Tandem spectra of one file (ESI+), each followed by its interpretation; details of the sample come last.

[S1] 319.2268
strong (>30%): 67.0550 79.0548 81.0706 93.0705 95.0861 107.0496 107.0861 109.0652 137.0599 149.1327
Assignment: The ion is C20H31O3+. Elutes at 11.0 min.
Annotated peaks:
67.0550 C5H7+
79.0548 C6H7+
81.0706 C6H9+
93.0705 C7H9+
95.0861 C7H11+
107.0496 C7H7O+
107.0861 C8H11+
109.0652 C7H9O+
137.0599 C8H9O2+
149.1327 C11H17+

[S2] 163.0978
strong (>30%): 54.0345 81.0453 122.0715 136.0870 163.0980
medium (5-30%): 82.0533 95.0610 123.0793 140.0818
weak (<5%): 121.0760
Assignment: The ion is C8H11N4+. Elutes at 11.0 min.
Annotated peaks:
54.0345 C3H4N+
81.0453 C4H5N2+ (C4H6N2 lost)
95.0610 C5H7N2+ (C3H4N2 lost)
121.0760 C7H9N2+ (CH2N2 lost)
122.0715 C6H8N3+ (C2H3N lost)
136.0870 C7H10N3+ (HCN lost)
163.0980 C8H11N4+ precursor

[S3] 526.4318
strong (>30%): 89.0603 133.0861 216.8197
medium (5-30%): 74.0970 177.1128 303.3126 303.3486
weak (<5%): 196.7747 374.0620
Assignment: The ion is C27H60NO8+. Likely class: Organooxygen compounds. Elutes at 11.0 min.

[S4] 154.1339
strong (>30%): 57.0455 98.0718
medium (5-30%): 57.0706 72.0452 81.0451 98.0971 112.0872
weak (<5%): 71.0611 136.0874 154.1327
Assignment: C8H16N3+; most likely C8H15N3 as [M+H]+. No structure assigned. Elutes at 11.2 min.
Annotated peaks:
57.0455 C2H5N2+ (C6H11N lost)
57.0706 C4H9+ (C4H7N3 lost)
71.0611 C3H7N2+ (C5H9N lost)
81.0451 C4H5N2+ (C4H11N lost)
98.0718 C4H8N3+ (C4H8 lost)
98.0971 C6H12N+ (C2H4N2 lost)
112.0872 C5H10N3+ (C3H6 lost)
154.1327 C8H16N3+ precursor

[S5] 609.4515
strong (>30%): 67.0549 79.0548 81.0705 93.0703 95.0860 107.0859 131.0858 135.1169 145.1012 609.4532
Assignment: The ion is C39H61O5+. Elutes at 11.3 min.
Annotated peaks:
67.0549 C5H7+
79.0548 C6H7+
81.0705 C6H9+
93.0703 C7H9+
95.0860 C7H11+
107.0859 C8H11+
131.0858 C10H11+
135.1169 C10H15+
145.1012 C11H13+
609.4532 C39H61O5+ precursor

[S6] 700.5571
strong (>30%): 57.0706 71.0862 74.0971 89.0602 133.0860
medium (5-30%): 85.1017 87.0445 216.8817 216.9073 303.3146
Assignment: The ion is C36H78NO11+. Likely class: Organooxygen compounds. Elutes at 11.3 min.
Annotated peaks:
57.0706 C4H9+
71.0862 C5H11+
85.1017 C6H13+
87.0445 C4H7O2+
89.0602 C4H9O2+
133.0860 C6H13O3+

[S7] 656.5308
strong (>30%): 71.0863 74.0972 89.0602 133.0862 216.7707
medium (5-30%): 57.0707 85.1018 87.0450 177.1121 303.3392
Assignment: The ion is C34H74NO10+. Likely class: Organooxygen compounds. Elutes at 11.3 min.
Annotated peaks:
57.0707 C4H9+
71.0863 C5H11+
85.1018 C6H13+
87.0450 C4H7O2+

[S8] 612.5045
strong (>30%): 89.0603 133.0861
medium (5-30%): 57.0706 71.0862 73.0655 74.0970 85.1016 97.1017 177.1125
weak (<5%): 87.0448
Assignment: The ion is C32H70NO9+. Likely class: Organooxygen compounds. Elutes at 11.3 min.
Annotated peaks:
57.0706 C4H9+
71.0862 C5H11+
73.0655 C4H9O+
85.1016 C6H13+
87.0448 C4H7O2+
97.1017 C7H13+

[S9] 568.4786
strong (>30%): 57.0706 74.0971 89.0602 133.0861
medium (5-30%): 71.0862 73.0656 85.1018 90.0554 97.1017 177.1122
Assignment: The ion is C30H66NO8+. Likely class: Organooxygen compounds. Elutes at 11.3 min.
Annotated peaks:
57.0706 C4H9+
71.0862 C5H11+
73.0656 C4H9O+
85.1018 C6H13+
97.1017 C7H13+

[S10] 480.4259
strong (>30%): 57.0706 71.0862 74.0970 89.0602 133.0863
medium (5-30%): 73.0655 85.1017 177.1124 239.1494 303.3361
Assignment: The ion is C26H58NO6+. Likely class: Organooxygen compounds. Elutes at 11.4 min.
Annotated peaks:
57.0706 C4H9+
71.0862 C5H11+
73.0655 C4H9O+
85.1017 C6H13+
239.1494 C10H23O6+

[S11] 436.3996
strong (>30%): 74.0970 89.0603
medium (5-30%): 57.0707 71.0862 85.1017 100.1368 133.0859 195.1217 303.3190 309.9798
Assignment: The ion is C24H54NO5+. Likely class: Organooxygen compounds. Elutes at 11.4 min.
Annotated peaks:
57.0707 C4H9+
71.0862 C5H11+
85.1017 C6H13+

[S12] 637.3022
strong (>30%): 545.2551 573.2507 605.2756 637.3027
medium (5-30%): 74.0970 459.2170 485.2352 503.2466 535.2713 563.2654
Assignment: C37H41N4O6+; most likely C37H40N4O6 as [M+H]+. No structure assigned. Likely class: Tetrapyrroles and derivatives. Elutes at 11.4 min.
Annotated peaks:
74.0970 C4H12N+
459.2170 C29H31O5+
485.2352 C32H29N4O+
503.2466 C32H31N4O2+
535.2713 C33H35N4O3+
545.2551 C34H33N4O3+ (C3H8O3 lost)
563.2654 C34H35N4O4+ (C3H6O2 lost)
573.2507 C35H33N4O4+ (C2H8O2 lost)
637.3027 C37H41N4O6+ precursor
Structure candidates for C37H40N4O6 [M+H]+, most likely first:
C=Cc1c(C)c2cc3nc(c(CC(=O)OC)c4nc(cc5[nH]c(cc1[nH]2)c(C)c5CC)C(C)=C4C(=O)OC)C(=CCC(=O)OC)C3C, p=0.26
C=Cc1c(C)c2cc3nc(c(CCC(=O)OC)c4nc(cc5[nH]c(cc1[nH]2)c(C)c5CC)C(C)=C4C(=O)OC)C(CCC(=O)O)=C3C, p=0.03
other, p=0.71

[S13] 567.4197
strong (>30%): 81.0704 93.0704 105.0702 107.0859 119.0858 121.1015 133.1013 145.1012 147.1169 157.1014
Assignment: The ion is C40H55O2+. Likely class: Prenol lipids. Elutes at 11.5 min.
Annotated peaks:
81.0704 C6H9+
93.0704 C7H9+
105.0702 C8H9+
107.0859 C8H11+
119.0858 C9H11+
121.1015 C9H13+
133.1013 C10H13+
145.1012 C11H13+
147.1169 C11H15+
157.1014 C12H13+

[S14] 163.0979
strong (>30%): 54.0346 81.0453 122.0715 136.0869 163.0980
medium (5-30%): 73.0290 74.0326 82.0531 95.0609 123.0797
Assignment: The ion is C8H11N4+. Elutes at 11.5 min.
Annotated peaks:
54.0346 C3H4N+
81.0453 C4H5N2+ (C4H6N2 lost)
95.0609 C5H7N2+ (C3H4N2 lost)
122.0715 C6H8N3+ (C2H3N lost)
136.0869 C7H10N3+ (HCN lost)
163.0980 C8H11N4+ precursor

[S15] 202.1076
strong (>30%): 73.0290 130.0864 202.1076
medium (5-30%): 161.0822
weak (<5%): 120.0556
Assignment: The ion is C9H16NO4+. Likely class: Carboxylic acids and derivatives. Elutes at 11.6 min.
Annotated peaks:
73.0290 C3H5O2+
130.0864 C6H12NO2+ (C3H4O2 lost)
161.0822 C7H13O4+ (C2H3N lost)
202.1076 C9H16NO4+ precursor

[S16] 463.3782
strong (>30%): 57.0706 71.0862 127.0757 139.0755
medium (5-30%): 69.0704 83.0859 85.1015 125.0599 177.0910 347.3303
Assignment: The ion is C29H51O4+. Elutes at 11.6 min.
Annotated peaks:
57.0706 C4H9+
69.0704 C5H9+
71.0862 C5H11+
83.0859 C6H11+
85.1015 C6H13+
125.0599 C7H9O2+
127.0757 C7H11O2+
139.0755 C8H11O2+
177.0910 C11H13O2+
Structure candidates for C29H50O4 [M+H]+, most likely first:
CC1=C(C)C(=O)C2(CCC(C)(O)CCCC(C)CCCC(C)CCCC(C)C)OC2(C)C1=O, p=0.13
Alpha-Tocospiro A, CC(=O)C1(O)C(C)=C(C)C(=O)C12CCC(C)(CCCC(C)CCCC(C)CCCC(C)C)O2, p=0.13
CC1=C(CCC(C)(O)CCCC(C)CCCC(C)CCCC(C)C)C(=O)C2(C)OC2(C)C1=O, p=0.10
CC1=C2CCC(C)(CCCC(C)CCCC(C)CCCC(C)C)OC23OC3(C)C(C)(O)C1=O, p=0.08
CC1=C(C)C(=O)C2(C)OC(C)(CCCC(C)CCCC(C)CCCC(C)C)CCC2(O)C1=O, p=0.07
other, p=0.49

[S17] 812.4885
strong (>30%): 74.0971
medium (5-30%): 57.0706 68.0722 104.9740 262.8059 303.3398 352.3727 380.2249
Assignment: Unassigned. Elutes at 11.7 min.

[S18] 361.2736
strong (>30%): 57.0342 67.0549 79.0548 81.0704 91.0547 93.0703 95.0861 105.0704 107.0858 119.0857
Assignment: The ion is C23H37O3+. Elutes at 11.7 min.
Annotated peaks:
57.0342 C3H5O+
67.0549 C5H7+
79.0548 C6H7+
81.0704 C6H9+
91.0547 C7H7+
93.0703 C7H9+
95.0861 C7H11+
105.0704 C8H9+
107.0858 C8H11+
119.0857 C9H11+

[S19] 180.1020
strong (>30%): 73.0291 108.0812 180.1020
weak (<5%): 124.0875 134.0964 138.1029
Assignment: The ion is C10H14NO2+. Elutes at 11.8 min.
Annotated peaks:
73.0291 C3H5O2+
108.0812 C7H10N+ (C3H4O2 lost)
134.0964 C9H12N+ (CH2O2 lost)
180.1020 C10H14NO2+ precursor

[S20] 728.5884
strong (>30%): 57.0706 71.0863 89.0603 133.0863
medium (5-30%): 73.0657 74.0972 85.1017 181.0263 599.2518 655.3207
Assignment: The ion is C38H82NO11+. Likely class: Organooxygen compounds. Elutes at 11.9 min.
Annotated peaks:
57.0706 C4H9+
71.0863 C5H11+
73.0657 C4H9O+
85.1017 C6H13+

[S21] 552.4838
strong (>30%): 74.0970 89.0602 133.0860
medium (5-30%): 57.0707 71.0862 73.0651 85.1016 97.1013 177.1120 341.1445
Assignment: The ion is C30H66NO7+. Likely class: Organooxygen compounds. Elutes at 11.9 min.
Annotated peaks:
57.0707 C4H9+
71.0862 C5H11+
73.0651 C4H9O+
85.1016 C6H13+
97.1013 C7H13+

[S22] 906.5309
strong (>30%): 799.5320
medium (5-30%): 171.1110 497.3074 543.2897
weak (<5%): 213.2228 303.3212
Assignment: Unassigned. Elutes at 12.4 min.

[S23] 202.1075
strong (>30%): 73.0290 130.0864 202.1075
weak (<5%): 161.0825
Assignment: The ion is C9H16NO4+. Likely class: Carboxylic acids and derivatives. Elutes at 12.9 min.
Annotated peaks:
73.0290 C3H5O2+
130.0864 C6H12NO2+ (C3H4O2 lost)
202.1075 C9H16NO4+ precursor

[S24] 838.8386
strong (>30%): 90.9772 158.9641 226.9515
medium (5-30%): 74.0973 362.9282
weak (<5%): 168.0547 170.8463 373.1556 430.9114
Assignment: Not annotated. Elutes at 13.3 min.

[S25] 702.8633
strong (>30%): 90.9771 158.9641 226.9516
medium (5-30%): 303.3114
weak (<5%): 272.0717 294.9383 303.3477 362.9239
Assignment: Unknown. Elutes at 13.5 min.

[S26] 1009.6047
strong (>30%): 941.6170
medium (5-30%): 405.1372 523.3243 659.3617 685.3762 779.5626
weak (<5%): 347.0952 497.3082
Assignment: No confident match or formula. Elutes at 13.5 min.

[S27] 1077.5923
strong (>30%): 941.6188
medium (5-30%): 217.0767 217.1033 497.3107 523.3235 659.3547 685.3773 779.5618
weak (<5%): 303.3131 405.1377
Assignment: Unknown. Elutes at 13.6 min.

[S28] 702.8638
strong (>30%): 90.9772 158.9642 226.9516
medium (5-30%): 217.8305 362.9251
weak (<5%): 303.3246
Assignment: No annotation. Elutes at 13.6 min.

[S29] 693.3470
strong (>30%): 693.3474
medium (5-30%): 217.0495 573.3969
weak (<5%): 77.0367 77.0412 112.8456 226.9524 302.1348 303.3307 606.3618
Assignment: No confident match or formula. Elutes at 13.8 min.

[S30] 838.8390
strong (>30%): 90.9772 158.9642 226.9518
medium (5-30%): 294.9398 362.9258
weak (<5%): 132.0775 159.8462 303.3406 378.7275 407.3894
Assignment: No annotation. Elutes at 13.8 min.

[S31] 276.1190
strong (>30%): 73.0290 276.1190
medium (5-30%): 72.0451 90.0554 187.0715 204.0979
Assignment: The ion is C10H18N3O6+. Elutes at 13.9 min.
Annotated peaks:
72.0451 C3H6NO+
73.0290 C3H5O2+
90.0554 C3H8NO2+
187.0715 C7H11N2O4+ (C3H7NO2 lost)
204.0979 C7H14N3O4+ (C3H4O2 lost)
276.1190 C10H18N3O6+ precursor

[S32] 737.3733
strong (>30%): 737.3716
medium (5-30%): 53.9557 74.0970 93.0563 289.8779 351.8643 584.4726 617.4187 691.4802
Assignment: Unknown. Elutes at 13.9 min.

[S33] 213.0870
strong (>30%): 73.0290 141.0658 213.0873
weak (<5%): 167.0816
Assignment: C9H13N2O4+; most likely C9H12N2O4 as [M+H]+. No structure assigned. Elutes at 13.9 min.
Annotated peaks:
73.0290 C3H5O2+
141.0658 C6H9N2O2+ (C3H4O2 lost)
213.0873 C9H13N2O4+ precursor
Structure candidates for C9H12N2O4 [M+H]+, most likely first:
3-[3-(2-carboxyethyl)imidazol-3-ium-1-yl]propanoic acid, O=C([O-])CC[n+]1ccn(CCC(=O)O)c1, p=0.12
other, p=0.88

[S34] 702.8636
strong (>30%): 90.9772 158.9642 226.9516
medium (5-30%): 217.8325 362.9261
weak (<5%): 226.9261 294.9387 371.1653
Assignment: Not annotated. Elutes at 13.9 min.

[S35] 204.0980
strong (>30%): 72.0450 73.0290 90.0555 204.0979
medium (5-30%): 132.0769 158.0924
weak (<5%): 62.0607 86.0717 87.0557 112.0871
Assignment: Best ion formula, uncertain: C7H14N3O4+. Elutes at 13.9 min.
Annotated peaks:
72.0450 C3H6NO+
73.0290 C3H5O2+
86.0717 C3H8N3+
90.0555 C3H8NO2+
112.0871 C5H10N3+ (C2H4O4 lost)
132.0769 C4H10N3O2+ (C3H4O2 lost)
158.0924 C6H12N3O2+ (CH2O2 lost)
204.0979 C7H14N3O4+ precursor

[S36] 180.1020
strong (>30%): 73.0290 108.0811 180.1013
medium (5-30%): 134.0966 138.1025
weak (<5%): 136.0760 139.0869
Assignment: The ion is C10H14NO2+. Elutes at 13.9 min.
Annotated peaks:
73.0290 C3H5O2+
108.0811 C7H10N+ (C3H4O2 lost)
134.0966 C9H12N+ (CH2O2 lost)
180.1013 C10H14NO2+ precursor

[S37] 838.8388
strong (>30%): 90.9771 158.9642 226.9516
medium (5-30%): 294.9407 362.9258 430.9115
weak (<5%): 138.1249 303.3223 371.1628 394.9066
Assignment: Not annotated. Elutes at 13.9 min.

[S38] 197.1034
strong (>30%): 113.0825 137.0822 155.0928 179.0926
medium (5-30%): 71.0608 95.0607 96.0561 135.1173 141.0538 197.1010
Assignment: C8H13N4O2+; most likely C8H12N4O2 as [M+H]+. No structure assigned. Elutes at 14.1 min.
Annotated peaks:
71.0608 C3H7N2+
95.0607 C5H7N2+
96.0561 C4H6N3+
113.0825 C4H9N4+ (C4H4O2 lost)
137.0822 C6H9N4+ (C2H4O2 lost)
155.0928 C6H11N4O+ (C2H2O lost)
179.0926 C8H11N4O+ (H2O lost)

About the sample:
Source given for the study: environmental samples
Instrument: Q Exactive HF
Preparation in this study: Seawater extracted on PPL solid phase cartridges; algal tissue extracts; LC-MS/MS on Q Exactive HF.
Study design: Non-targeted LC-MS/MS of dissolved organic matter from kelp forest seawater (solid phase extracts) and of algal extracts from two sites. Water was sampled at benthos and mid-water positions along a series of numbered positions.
Material: algal tissue extract
Setting: kelp forest site 2
Study: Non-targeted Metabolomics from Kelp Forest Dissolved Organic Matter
Keywords: Dissolved Organic Matter, DOM, Metabolomics, Kelp, Algae
